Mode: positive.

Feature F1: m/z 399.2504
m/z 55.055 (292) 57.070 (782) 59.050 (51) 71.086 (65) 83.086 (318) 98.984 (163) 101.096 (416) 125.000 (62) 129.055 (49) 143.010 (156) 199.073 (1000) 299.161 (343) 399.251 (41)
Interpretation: Best structure, with high confidence: Tri(butoxyethyl)phosphate, CCCCOCCOP(=O)(OCCOCCCC)OCCOCCCC (C18H39O7P, [M+H]+). (p = 0.97). Observed at 6.4 min.
Fragment ions: m/z 55.055 C4H7+; m/z 57.070 C4H9+; m/z 59.050 C3H7O+; m/z 71.086 C5H11+; m/z 83.086 C6H11+; m/z 98.984 H4O4P+; m/z 101.096 C6H13O+; m/z 125.000 C2H6O4P+; m/z 129.055 C6H9O3+; m/z 143.010 C2H8O5P+; m/z 199.073 C6H16O5P+; m/z 299.161 C12H28O6P+; m/z 399.251 precursor
Ranked candidates for C18H39O7P [M+H]+: Tri(butoxyethyl)phosphate, CCCCOCCOP(=O)(OCCOCCCC)OCCOCCCC: 0.97; other: 0.03

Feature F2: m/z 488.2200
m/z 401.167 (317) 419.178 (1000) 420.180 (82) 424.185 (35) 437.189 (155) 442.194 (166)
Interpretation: No confident match or formula. Observed at 6.2 min.

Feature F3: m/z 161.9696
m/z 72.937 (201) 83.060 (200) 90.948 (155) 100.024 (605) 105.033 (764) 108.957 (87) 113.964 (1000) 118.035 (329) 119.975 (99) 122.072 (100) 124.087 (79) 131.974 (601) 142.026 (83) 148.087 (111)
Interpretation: No annotation. Observed at 7.3 min.

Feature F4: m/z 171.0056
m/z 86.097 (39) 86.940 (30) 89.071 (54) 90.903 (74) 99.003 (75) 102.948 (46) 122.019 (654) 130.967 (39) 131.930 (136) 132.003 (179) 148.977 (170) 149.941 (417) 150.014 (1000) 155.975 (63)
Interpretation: No confident match or formula. Observed at 7.1 min.

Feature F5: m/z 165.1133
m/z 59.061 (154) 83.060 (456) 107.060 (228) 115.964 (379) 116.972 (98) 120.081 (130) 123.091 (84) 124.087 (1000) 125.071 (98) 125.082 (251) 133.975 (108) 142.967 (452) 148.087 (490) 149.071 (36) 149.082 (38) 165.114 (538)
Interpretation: Ion formula probably C8H13N4+. (p = 0.80). Observed at 8.1 min.
Fragment ions: m/z 59.061 C2H7N2+; m/z 83.060 C4H7N2+ loss of C4H6N2; m/z 107.060 C6H7N2+ loss of C2H6N2; m/z 123.091 C7H11N2+ loss of CH2N2; m/z 124.087 C6H10N3+ loss of C2H3N; m/z 125.082 C5H9N4+ loss of C3H4; m/z 148.087 C8H10N3+ loss of NH3; m/z 165.114 precursor

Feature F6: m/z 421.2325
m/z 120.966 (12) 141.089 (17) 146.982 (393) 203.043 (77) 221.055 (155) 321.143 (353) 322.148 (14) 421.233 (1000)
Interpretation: Ion C18H39NaO7P+, likely [M+Na]+ of C18H39O7P; structure open. (p = 1.00). Observed at 6.4 min.
Fragment ions: m/z 141.089 C6H14NaO2+; m/z 146.982 C2H5NaO4P+; m/z 221.055 C6H15NaO5P+; m/z 321.143 C12H27NaO6P+; m/z 421.233 precursor
Ranked candidates for C18H39O7P [M+Na]+: Tri(butoxyethyl)phosphate, CCCCOCCOP(=O)(OCCOCCCC)OCCOCCCC: 0.17; other: 0.83

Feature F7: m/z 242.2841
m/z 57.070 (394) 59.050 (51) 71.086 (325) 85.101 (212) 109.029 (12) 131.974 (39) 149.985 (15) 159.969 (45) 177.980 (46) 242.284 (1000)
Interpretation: The ion is C16H36N+. (p = 1.00). Observed at 6.2 min.
Fragment ions: m/z 57.070 C4H9+; m/z 71.086 C5H11+; m/z 85.101 C6H13+; m/z 242.284 precursor

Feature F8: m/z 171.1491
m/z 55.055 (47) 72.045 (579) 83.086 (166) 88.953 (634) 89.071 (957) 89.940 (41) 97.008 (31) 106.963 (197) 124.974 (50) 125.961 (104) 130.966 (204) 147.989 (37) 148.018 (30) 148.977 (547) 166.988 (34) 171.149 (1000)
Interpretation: The ion is C9H19N2O+. (p = 0.96). Observed at 6.1 min.
Fragment ions: m/z 55.055 C4H7+; m/z 72.045 C3H6NO+ loss of C6H13N; m/z 83.086 C6H11+ loss of C3H8N2O; m/z 89.071 C3H9N2O+ loss of C6H10; m/z 171.149 precursor
Ranked candidates for C9H18N2O [M+H]+: 3-Cyclohexyl-1,1-dimethylurea, CN(C)C(=O)NC1CCCCC1: 0.37; other: 0.63

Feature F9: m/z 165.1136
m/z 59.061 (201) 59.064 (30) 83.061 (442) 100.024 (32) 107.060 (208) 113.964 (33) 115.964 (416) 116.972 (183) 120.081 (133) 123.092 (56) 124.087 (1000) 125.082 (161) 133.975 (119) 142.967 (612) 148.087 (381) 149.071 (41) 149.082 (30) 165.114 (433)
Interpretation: The ion is C8H13N4+. (p = 1.00). Observed at 7.6 min.
Fragment ions: m/z 59.061 C2H7N2+; m/z 83.061 C4H7N2+ loss of C4H6N2; m/z 107.060 C6H7N2+ loss of C2H6N2; m/z 123.092 C7H11N2+ loss of CH2N2; m/z 124.087 C6H10N3+ loss of C2H3N; m/z 125.082 C5H9N4+ loss of C3H4; m/z 148.087 C8H10N3+ loss of NH3; m/z 165.114 precursor

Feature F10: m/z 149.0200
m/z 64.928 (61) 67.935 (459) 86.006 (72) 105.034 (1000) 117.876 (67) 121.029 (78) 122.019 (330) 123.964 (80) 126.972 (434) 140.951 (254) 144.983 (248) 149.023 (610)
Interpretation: No annotation. Observed at 6.2 min.

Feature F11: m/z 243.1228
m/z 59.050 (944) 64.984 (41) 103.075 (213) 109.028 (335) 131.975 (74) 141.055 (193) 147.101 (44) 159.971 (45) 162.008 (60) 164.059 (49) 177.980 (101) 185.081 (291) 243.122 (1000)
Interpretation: The ion is C12H19O5+. (p = 0.99). Observed at 5.7 min.
Fragment ions: m/z 59.050 C3H7O+; m/z 103.075 C5H11O2+; m/z 109.028 C6H5O2+; m/z 141.055 C7H9O3+; m/z 185.081 C9H13O4+ loss of C3H6O; m/z 243.122 precursor

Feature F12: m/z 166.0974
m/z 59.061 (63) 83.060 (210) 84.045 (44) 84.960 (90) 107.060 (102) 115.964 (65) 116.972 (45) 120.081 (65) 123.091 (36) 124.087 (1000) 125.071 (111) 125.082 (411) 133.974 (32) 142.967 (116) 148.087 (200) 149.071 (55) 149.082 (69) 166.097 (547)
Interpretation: Ion C8H12N3O+, likely [M+H]+ of C8H11N3O; structure open. (p = 0.97). Observed at 8.9 min.
Fragment ions: m/z 59.061 C2H7N2+; m/z 83.060 C4H7N2+ loss of C4H5NO; m/z 84.045 C4H6NO+ loss of C4H6N2; m/z 107.060 C6H7N2+ loss of C2H5NO; m/z 124.087 C6H10N3+ loss of C2H2O; m/z 125.071 C6H9N2O+ loss of C2H3N; m/z 148.087 C8H10N3+ loss of H2O; m/z 149.071 C8H9N2O+ loss of NH3; m/z 166.097 precursor

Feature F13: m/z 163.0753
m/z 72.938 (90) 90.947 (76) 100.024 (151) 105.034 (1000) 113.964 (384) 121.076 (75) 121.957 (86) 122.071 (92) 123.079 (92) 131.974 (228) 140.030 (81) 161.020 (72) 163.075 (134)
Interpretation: The ion is C10H11O2+. (p = 0.92). Observed at 7.3 min.
Fragment ions: m/z 105.034 C7H5O+ loss of C3H6O; m/z 163.075 precursor
Ranked candidates: Benzoylacetone, CC(=O)CC(=O)c1ccccc1 as [M+H]+: 0.30; Allyl benzoate, C=CCOC(=O)c1ccccc1 as [M+H]+: 0.06; 2-hydroxypropyl benzoate, CC(O)COC(=O)c1ccccc1 as [M+H-H2O]+: 0.05; 3-hydroxypropyl benzoate, O=C(OCCCO)c1ccccc1 as [M+H-H2O]+: 0.03; other: 0.56

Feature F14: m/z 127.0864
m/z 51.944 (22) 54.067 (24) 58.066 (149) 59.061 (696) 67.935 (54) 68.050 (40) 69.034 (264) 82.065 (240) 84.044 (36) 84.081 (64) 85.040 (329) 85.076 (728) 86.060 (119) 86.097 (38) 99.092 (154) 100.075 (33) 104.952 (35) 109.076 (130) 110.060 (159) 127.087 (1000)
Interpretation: The ion is C6H11N2O+. (p = 1.00). Observed at 8.6 min.
Fragment ions: m/z 58.066 C3H8N+ loss of C3H3NO; m/z 59.061 C2H7N2+ loss of C4H4O; m/z 68.050 C4H6N+ loss of C2H5NO; m/z 69.034 C4H5O+ loss of C2H6N2; m/z 82.065 C5H8N+ loss of CH3NO; m/z 84.044 C4H6NO+ loss of C2H5N; m/z 84.081 C5H10N+ loss of HNCO; m/z 85.040 C3H5N2O+ loss of C3H6; m/z 85.076 C4H9N2+ loss of C2H2O; m/z 86.060 C4H8NO+ loss of C2H3N; m/z 99.092 C5H11N2+ loss of CO; m/z 100.075 C5H10NO+ loss of HCN; m/z 109.076 C6H9N2+ loss of H2O; m/z 110.060 C6H8NO+ loss of NH3; m/z 127.087 precursor

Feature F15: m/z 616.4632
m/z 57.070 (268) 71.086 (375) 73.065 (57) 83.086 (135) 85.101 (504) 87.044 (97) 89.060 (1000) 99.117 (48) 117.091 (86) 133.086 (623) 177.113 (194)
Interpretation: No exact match. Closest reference: Polidocanol, CCCCCCCCCCCCOCCOCCOCCOCCOCCOCCOCCOCCOCCO ([M+NH4]+ 600.4681), shifted by +15.9949 (+O). 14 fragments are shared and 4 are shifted. Formula C30H62O11, [M+NH4]+. Reads as an extra oxygen (hydroxylated or oxidized form). The scaffold is a hypothesis. Observed at 5.9 min.
Fragment ions: m/z 57.070 C4H9+; m/z 71.086 C5H11+; m/z 73.065 C4H9O+; m/z 83.086 C6H11+; m/z 85.101 C6H13+; m/z 87.044 C4H7O2+; m/z 89.060 C4H9O2+; m/z 99.117 C7H15+; m/z 117.091 C6H13O2+; m/z 133.086 C6H13O3+; m/z 177.113 C8H17O4+

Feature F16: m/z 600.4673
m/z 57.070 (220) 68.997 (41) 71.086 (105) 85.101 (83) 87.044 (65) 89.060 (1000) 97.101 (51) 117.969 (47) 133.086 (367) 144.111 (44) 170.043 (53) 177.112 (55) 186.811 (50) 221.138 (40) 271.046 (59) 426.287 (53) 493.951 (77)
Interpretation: Formula C30H62O10, ion [M+NH4]+. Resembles Polidocanol (C(COCCOCCOCCCCCCCCCCCC)OCCOCCOCCOCCOCCOCCO) but not peak for peak; possibly an isomer. Branching and double-bond position are not determined by this spectrum. Observed at 6.9 min.
Fragment ions: m/z 57.070 C4H9+; m/z 71.086 C5H11+; m/z 85.101 C6H13+; m/z 87.044 C4H7O2+; m/z 89.060 C4H9O2+; m/z 97.101 C7H13+; m/z 133.086 C6H13O3+; m/z 177.112 C8H17O4+; m/z 221.138 C10H21O5+

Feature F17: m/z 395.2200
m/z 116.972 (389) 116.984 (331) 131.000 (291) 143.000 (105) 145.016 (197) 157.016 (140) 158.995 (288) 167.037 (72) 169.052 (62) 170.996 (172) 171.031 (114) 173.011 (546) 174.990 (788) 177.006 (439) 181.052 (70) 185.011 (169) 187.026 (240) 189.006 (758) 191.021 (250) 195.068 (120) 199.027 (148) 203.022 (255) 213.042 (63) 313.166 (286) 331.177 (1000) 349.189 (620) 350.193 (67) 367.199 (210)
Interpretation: No annotation. Observed at 8.1 min.

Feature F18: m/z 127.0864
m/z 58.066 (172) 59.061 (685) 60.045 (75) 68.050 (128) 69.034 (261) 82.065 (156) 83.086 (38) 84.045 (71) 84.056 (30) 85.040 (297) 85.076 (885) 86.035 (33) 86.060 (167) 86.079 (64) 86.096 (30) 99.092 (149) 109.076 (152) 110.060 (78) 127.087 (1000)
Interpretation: The ion is C6H11N2O+. (p = 1.00). Observed at 9.1 min.
Fragment ions: m/z 58.066 C3H8N+ loss of C3H3NO; m/z 59.061 C2H7N2+ loss of C4H4O; m/z 60.045 C2H6NO+ loss of C4H5N; m/z 68.050 C4H6N+ loss of C2H5NO; m/z 69.034 C4H5O+ loss of C2H6N2; m/z 82.065 C5H8N+ loss of CH3NO; m/z 84.045 C4H6NO+ loss of C2H5N; m/z 85.040 C3H5N2O+ loss of C3H6; m/z 85.076 C4H9N2+ loss of C2H2O; m/z 86.060 C4H8NO+ loss of C2H3N; m/z 99.092 C5H11N2+ loss of CO; m/z 109.076 C6H9N2+ loss of H2O; m/z 110.060 C6H8NO+ loss of NH3; m/z 127.087 precursor

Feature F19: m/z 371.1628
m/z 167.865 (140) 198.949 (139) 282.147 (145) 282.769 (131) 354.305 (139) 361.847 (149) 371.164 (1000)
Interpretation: Not annotated. Observed at 6.2 min.

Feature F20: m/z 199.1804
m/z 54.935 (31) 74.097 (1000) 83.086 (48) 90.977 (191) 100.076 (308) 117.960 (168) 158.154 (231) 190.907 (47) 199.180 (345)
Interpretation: Ion C11H23N2O+, likely [M+H]+ of C11H22N2O; structure open. Likely class: Organic carbonic acids and derivatives. (p = 0.97). Observed at 9.1 min.
Fragment ions: m/z 74.097 C4H12N+; m/z 83.086 C6H11+; m/z 100.076 C5H10NO+ loss of C6H13N; m/z 158.154 C9H20NO+ loss of C2H3N; m/z 199.180 precursor
Ranked candidates for C11H22N2O [M+H]+: 3-cyclohexyl-1,1-diethylurea, CCN(CC)C(=O)NC1CCCCC1: 0.35; other: 0.65

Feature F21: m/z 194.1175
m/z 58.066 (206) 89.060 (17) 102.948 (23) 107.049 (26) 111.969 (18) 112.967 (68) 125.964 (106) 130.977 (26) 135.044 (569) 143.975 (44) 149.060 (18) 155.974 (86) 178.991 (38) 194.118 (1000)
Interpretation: The ion is C11H16NO2+. (p = 0.97). Observed at 7.3 min.
Fragment ions: m/z 58.066 C3H8N+; m/z 107.049 C7H7O+ loss of C4H9NO; m/z 135.044 C8H7O2+ loss of C3H9N; m/z 194.118 precursor

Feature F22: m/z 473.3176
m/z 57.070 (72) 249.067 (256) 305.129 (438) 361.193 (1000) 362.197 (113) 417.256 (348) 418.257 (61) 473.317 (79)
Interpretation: Ion C29H46O3P+, likely [M+H]+ of C29H45O3P; structure open. Likely class: Benzene and substituted derivatives. (p = 0.94). Observed at 8.8 min.
Fragment ions: m/z 57.070 C4H9+; m/z 249.067 C13H14O3P+; m/z 305.129 C17H22O3P+; m/z 361.193 C21H30O3P+; m/z 417.256 C25H38O3P+ loss of C4H8; m/z 473.317 precursor
Ranked candidates for C29H45O3P [M+H]+: CC(C)(C)c1ccc(OP(C)(=O)Oc2ccc(C(C)(C)C)cc2C(C)(C)C)c(C(C)(C)C)c1: 0.25; bis(2,4-ditert-butylphenyl) methyl phosphite, COP(Oc1ccc(C(C)(C)C)cc1C(C)(C)C)Oc1ccc(C(C)(C)C)cc1C(C)(C)C: 0.14; Cc1cc(C(C)(C)C)c(OP(O)Oc2ccc(C(C)(C)C)cc2C(C)(C)C)c(C(C)(C)C)c1: 0.11; other: 0.50

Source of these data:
Species: Homo sapiens
Acquired on: Q Exactive
This injection: time: waking; extract: 80% methanol; material: saliva
Title: SEED - Saliva Dataset
